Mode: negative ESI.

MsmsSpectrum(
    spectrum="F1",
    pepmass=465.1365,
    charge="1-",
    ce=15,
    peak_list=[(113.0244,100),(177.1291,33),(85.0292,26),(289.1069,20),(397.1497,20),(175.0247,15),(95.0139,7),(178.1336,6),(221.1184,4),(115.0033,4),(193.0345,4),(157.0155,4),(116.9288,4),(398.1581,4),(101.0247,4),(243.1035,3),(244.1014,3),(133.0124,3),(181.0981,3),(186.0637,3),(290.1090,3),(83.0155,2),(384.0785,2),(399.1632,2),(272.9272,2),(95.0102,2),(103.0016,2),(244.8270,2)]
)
C20H26NaO11-; most likely C19H26O9 as [M-H+HCOONa]-. No structure assigned. Another ion of the same compound would help confirm this. (p = 0.92). Eluted at 3.8 min.
Fragment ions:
  85.0292: C4H5O2-
  95.0139: C5H3O2-
  113.0244: C5H5O3-
  115.0033: C4H3O4-
  157.0155: C6H5O5-
  175.0247: C6H7O6-
  177.1291: C12H17O-
  221.1184: C13H17O3-
  289.1069: C14H18NaO5-

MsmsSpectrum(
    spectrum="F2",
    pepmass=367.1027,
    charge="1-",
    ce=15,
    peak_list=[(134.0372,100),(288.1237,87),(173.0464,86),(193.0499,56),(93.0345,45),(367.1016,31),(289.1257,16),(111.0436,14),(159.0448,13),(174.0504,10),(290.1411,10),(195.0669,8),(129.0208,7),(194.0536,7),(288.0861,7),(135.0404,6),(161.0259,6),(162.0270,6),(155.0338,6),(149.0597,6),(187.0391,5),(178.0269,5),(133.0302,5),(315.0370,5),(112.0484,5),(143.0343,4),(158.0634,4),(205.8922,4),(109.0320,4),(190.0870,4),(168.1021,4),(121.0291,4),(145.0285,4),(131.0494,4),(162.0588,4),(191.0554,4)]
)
Composition C17H19O9-; not identified further. Likely class: Organooxygen compounds. (p = 1.00). Eluted at 2.6 min.
Fragment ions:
  93.0345: C6H5O-
  129.0208: C5H5O4-
  133.0302: C8H5O2-
  149.0597: C9H9O2-
  155.0338: C7H7O4-
  159.0448: C10H7O2-
  161.0259: C9H5O3-
  173.0464: C7H9O5-
  187.0391: C11H7O3-
  193.0499: C10H9O4-
  195.0669: C10H11O4-
  367.1016: C17H19O9- precursor

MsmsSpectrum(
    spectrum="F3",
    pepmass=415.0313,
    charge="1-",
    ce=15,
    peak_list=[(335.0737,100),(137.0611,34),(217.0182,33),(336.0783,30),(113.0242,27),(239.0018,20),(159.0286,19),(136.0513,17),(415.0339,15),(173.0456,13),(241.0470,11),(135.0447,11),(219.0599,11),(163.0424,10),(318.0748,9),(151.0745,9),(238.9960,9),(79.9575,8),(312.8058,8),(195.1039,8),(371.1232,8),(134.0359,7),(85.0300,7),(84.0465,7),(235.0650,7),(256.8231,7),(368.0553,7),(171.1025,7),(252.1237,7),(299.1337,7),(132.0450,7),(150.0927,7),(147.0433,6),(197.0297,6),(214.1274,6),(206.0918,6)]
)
C14H16NaO11S-; most likely C14H18O11S as [M+Na-2H]-. No structure assigned. Likely class: Organooxygen compounds. Another ion of the same compound would help confirm this. (p = 0.92). Eluted at 2.6 min.
Fragment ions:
  85.0300: C4H5O2-
  113.0242: C5H5O3-
  135.0447: C8H7O2-
  137.0611: C8H9O2-
  147.0433: C7H8NaO2-
  151.0745: C7H12NaO2-
  163.0424: C6H11O3S-
  173.0456: C7H9O5-
  195.1039: C11H15O3-
  197.0297: C5H9O8-
  217.0182: C8H9O5S-
  241.0470: C12H10NaO4-
  335.0737: C14H16NaO8- loss of SO3
  415.0339: C14H16NaO11S- precursor

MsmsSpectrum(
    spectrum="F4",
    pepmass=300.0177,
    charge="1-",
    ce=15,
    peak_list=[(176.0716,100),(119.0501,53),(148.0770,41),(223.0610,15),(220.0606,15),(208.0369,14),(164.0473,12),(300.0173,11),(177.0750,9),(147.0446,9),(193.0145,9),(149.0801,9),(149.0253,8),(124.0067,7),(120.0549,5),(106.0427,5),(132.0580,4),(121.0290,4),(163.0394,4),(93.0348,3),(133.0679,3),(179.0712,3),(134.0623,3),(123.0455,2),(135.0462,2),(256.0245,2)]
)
C11H10NO7S-; most likely C11H11NO7S as [M-H]-. No structure assigned. Likely class: Carboxylic acids and derivatives. (p = 1.00). Eluted at 2.2 min.
Fragment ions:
  119.0501: C8H7O-
  121.0290: C7H5O2-
  147.0446: C9H7O2-
  148.0770: C9H10NO-
  149.0253: C8H5O3-
  176.0716: C10H10NO2-
  193.0145: C9H5O5-
  220.0606: C11H10NO4- loss of SO3
  300.0173: C11H10NO7S- precursor
Structure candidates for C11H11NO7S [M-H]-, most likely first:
  2-[[(E)-3-(3-sulfooxyphenyl)prop-2-enoyl]amino]acetic acid, O=C(O)CNC(=O)C=Cc1cccc(OS(=O)(=O)O)c1: 0.21
  C=C(C(=O)NCC(=O)O)c1ccc(OS(=O)(=O)O)cc1 (in silico): 0.03
  not listed: 0.76

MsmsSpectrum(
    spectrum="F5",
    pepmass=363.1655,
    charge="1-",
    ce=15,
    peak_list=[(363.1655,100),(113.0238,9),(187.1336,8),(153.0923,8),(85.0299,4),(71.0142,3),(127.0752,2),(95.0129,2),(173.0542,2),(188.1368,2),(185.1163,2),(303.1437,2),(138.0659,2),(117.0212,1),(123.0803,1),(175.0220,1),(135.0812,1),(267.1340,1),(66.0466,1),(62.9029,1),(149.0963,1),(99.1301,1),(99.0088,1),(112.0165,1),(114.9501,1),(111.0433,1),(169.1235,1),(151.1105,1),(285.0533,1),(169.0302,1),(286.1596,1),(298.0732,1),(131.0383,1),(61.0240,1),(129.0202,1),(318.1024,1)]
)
Composition C16H27O9-; not identified further. (p = 1.00). Eluted at 3.4 min.
Fragment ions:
  71.0142: C3H3O2-
  85.0299: C4H5O2-
  95.0129: C5H3O2-
  99.0088: C4H3O3-
  113.0238: C5H5O3-
  123.0803: C8H11O-
  127.0752: C7H11O2-
  129.0202: C5H5O4-
  135.0812: C9H11O-
  149.0963: C10H13O-
  153.0923: C9H13O2-
  169.1235: C10H17O2-
  187.1336: C10H19O3-
  303.1437: C14H23O7- loss of C2H4O2
  363.1655: C16H27O9- precursor

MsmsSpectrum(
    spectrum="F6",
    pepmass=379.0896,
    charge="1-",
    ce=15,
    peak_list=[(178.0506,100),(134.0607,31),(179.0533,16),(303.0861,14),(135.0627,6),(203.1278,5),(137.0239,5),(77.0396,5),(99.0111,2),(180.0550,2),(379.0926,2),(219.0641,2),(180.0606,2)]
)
C18H14F3N2O4-; most likely C18H15F3N2O4 as [M-H]-. No structure assigned. Likely class: Benzene and substituted derivatives. (p = 0.95). Eluted at 2.5 min.
Fragment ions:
  134.0607: C8H8NO-
  137.0239: C7H5O3-
  178.0506: C9H8NO3-
  379.0926: C18H14F3N2O4- precursor

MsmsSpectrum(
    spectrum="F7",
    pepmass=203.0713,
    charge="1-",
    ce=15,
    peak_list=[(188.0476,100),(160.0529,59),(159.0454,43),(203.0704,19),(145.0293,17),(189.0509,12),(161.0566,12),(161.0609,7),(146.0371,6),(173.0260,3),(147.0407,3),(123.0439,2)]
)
Level 3: related to the [M-H]- ion of Coniferyl aldehyde, COc1cc(C=CC=O)ccc1O, with +C2H2 (+26.0157 Da). That gives C12H12O3 ([M-H]-). Most simply C2H2 more (two carbons and a double bond), position undetermined. Treat the relationship as a lead only. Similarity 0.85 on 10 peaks. Eluted at 3.7 min.
Fragment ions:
  123.0439: C7H7O2- loss of C5H4O
  145.0293: C9H5O2- loss of C3H6O
  159.0454: C10H7O2- loss of C2H4O
  203.0704: C12H11O3- precursor

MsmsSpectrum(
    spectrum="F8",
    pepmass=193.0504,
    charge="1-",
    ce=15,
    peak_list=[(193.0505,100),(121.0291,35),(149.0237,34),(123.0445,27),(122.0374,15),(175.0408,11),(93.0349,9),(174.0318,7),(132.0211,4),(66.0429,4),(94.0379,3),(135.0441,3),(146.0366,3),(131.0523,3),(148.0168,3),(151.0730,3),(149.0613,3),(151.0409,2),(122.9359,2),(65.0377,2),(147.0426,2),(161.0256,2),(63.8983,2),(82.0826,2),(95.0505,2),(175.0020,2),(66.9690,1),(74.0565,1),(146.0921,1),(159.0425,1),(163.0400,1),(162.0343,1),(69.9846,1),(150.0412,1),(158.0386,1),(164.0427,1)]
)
Composition C10H9O4-; not identified further. (p = 1.00). Eluted at 3.1 min.
Fragment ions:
  93.0349: C6H5O-
  95.0505: C6H7O- loss of C4H2O3
  121.0291: C7H5O2- loss of C3H4O2
  123.0445: C7H7O2- loss of C3H2O2
  135.0441: C8H7O2- loss of C2H2O2
  149.0237: C8H5O3- loss of C2H4O
  149.0613: C9H9O2- loss of CO2
  151.0409: C8H7O3- loss of C2H2O
  161.0256: C9H5O3- loss of CH4O
  163.0400: C9H7O3- loss of CH2O
  175.0408: C10H7O3- loss of H2O
  193.0505: C10H9O4- precursor

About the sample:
Mass spectrometer: Waters SYNAPT G2-S
